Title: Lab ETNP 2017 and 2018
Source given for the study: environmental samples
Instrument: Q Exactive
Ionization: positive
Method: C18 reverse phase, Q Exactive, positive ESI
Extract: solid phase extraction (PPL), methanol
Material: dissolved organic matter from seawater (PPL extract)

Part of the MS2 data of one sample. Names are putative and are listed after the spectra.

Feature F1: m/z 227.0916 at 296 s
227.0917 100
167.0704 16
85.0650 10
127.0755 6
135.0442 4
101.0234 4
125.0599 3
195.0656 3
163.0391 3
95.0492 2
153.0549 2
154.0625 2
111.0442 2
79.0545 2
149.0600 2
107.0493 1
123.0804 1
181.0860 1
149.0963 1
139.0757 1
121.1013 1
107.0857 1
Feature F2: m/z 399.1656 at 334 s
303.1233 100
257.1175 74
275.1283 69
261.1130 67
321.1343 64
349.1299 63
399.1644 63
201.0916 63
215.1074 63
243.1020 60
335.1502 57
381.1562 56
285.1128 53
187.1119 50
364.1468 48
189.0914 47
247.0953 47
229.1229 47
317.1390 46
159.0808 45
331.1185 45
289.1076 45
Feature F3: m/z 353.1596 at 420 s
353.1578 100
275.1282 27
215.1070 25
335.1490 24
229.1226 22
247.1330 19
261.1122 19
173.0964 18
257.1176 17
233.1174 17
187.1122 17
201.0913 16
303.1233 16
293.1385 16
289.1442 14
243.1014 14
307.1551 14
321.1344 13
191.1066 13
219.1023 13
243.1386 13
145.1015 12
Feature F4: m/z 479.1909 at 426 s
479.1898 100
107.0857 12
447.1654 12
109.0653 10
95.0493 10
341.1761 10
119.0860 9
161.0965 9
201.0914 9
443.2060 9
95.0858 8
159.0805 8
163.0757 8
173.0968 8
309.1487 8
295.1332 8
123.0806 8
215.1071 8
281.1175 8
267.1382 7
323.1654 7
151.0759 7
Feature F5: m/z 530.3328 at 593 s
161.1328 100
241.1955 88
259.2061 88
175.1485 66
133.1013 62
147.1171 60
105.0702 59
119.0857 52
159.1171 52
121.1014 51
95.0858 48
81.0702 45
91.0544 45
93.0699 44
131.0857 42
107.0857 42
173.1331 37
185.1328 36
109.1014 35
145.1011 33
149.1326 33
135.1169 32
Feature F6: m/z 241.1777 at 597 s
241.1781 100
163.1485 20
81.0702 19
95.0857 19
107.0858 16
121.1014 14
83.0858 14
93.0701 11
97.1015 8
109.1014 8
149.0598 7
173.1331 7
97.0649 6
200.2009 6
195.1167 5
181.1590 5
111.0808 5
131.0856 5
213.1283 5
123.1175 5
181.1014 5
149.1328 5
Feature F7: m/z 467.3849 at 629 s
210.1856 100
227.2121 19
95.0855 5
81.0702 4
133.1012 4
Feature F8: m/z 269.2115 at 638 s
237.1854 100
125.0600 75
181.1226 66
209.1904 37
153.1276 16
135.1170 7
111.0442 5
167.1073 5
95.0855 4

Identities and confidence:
F1 (227.0916): Likely formula C11H14O5 ([M+H]+, ion C11H15O5+).
Assigned peaks: 79.0545 C6H7+; 85.0650 C5H9O+; 95.0492 C6H7O+; 101.0234 C4H5O3+; 107.0493 C7H7O+; 107.0857 C8H11+; 111.0442 C6H7O2+; 121.1013 C9H13+; 123.0804 C8H11O+; 125.0599 C7H9O2+; 127.0755 C7H11O2+; 135.0442 C8H7O2+ loss of C3H8O3; 139.0757 C8H11O2+ loss of C3H4O3; 149.0600 C9H9O2+ loss of C2H6O3; 149.0963 C10H13O+ loss of CH2O4; 153.0549 C8H9O3+ loss of C3H6O2; 154.0625 C8H10O3+•; 163.0391 C9H7O3+ loss of C2H8O2; 167.0704 C9H11O3+ loss of C2H4O2; 181.0860 C10H13O3+ loss of CH2O2; 195.0656 C10H11O4+ loss of CH4O; 227.0917 precursor
Ranked candidates for C11H14O5 [M+H]+: 15% methyl 3-(4-methoxy-3-methyl-6-oxopyran-2-yl)propanoate, COC(=O)CCc1oc(=O)cc(OC)c1C; 85% other
F2 (399.1656): Ion formula C19H27O9+; adduct and structure open.
Assigned peaks: 159.0808 C11H11O+; 187.1119 C13H15O+; 189.0914 C12H13O2+; 201.0916 C13H13O2+; 215.1074 C14H15O2+; 229.1229 C15H17O2+; 257.1175 C16H17O3+; 261.1130 C15H17O4+; 275.1283 C16H19O4+; 285.1128 C17H17O4+; 289.1076 C16H17O5+; 303.1233 C17H19O5+ loss of C2H8O4; 317.1390 C18H21O5+ loss of CH6O4; 321.1343 C17H21O6+ loss of C2H6O3; 331.1185 C18H19O6+ loss of CH8O3; 335.1502 C18H23O6+ loss of CH2O2 + H2O; 349.1299 C18H21O7+ loss of CH6O2; 381.1562 C19H25O8+ loss of H2O; 399.1644 precursor
F3 (353.1596): No confident match or formula.
F4 (479.1909): Ion formula probably C24H31O10+. Estimated probability 0.81.
Assigned peaks: 95.0493 C6H7O+; 95.0858 C7H11+; 107.0857 C8H11+; 109.0653 C7H9O+; 119.0860 C9H11+; 123.0806 C8H11O+; 151.0759 C9H11O2+; 159.0805 C11H11O+; 161.0965 C11H13O+; 163.0757 C10H11O2+; 201.0914 C13H13O2+; 215.1071 C14H15O2+; 267.1382 C18H19O2+; 281.1175 C18H17O3+; 295.1332 C19H19O3+; 309.1487 C20H21O3+; 323.1654 C21H23O3+; 341.1761 C21H25O4+; 447.1654 C23H27O9+ loss of CH4O; 479.1898 precursor
F5 (530.3328): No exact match. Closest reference: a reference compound, C=C1C(OC2OC(CO)C(O)C(O)C2O)CC2C(C)(C)C(O)CCC2(C)C1CCC(C)=CCO ([M+NH4]+ 502.3374), shifted by +27.9949 (+CO). That gives C27H44O9 ([M+NH4]+). The link is tentative.
Assigned peaks: 81.0702 C6H9+; 91.0544 C7H7+; 93.0699 C7H9+; 95.0858 C7H11+; 105.0702 C8H9+; 107.0857 C8H11+; 109.1014 C8H13+; 119.0857 C9H11+; 121.1014 C9H13+; 131.0857 C10H11+; 133.1013 C10H13+; 135.1169 C10H15+; 145.1011 C11H13+; 147.1171 C11H15+; 149.1326 C11H17+; 159.1171 C12H15+; 161.1328 C12H17+; 173.1331 C13H17+; 175.1485 C13H19+; 185.1328 C14H17+; 241.1955 C18H25+
F6 (241.1777): Likely formula C12H26O3 ([M+Na]+, ion C12H26NaO3+). Likely class: Organooxygen compounds. This ion alone may not settle the call.
Assigned peaks: 81.0702 C6H9+; 83.0858 C6H11+; 93.0701 C7H9+; 95.0857 C7H11+; 97.0649 C6H9O+; 97.1015 C7H13+; 107.0858 C8H11+; 109.1014 C8H13+; 111.0808 C7H11O+; 121.1014 C9H13+; 123.1175 C9H15+; 149.1328 C11H17+ loss of CH9NaO3; 163.1485 C12H19+ loss of H7NaO3; 181.1590 C12H21O+ loss of H5NaO2; 241.1781 precursor
F7 (467.3849): Ion formula C27H51N2O4+; adduct and structure open.
Assigned peaks: 81.0702 C6H9+; 95.0855 C7H11+; 133.1012 C10H13+; 210.1856 C13H24NO+; 227.2121 C13H27N2O+
F8 (269.2115): Ion formula C16H29O3+; adduct and structure open. Estimated probability 0.99.
Assigned peaks: 95.0855 C7H11+; 111.0442 C6H7O2+; 125.0600 C7H9O2+; 135.1170 C10H15+; 153.1276 C10H17O+; 167.1073 C10H15O2+; 181.1226 C11H17O2+ loss of C5H12O; 209.1904 C14H25O+ loss of C2H4O2; 237.1854 C15H25O2+ loss of CH4O
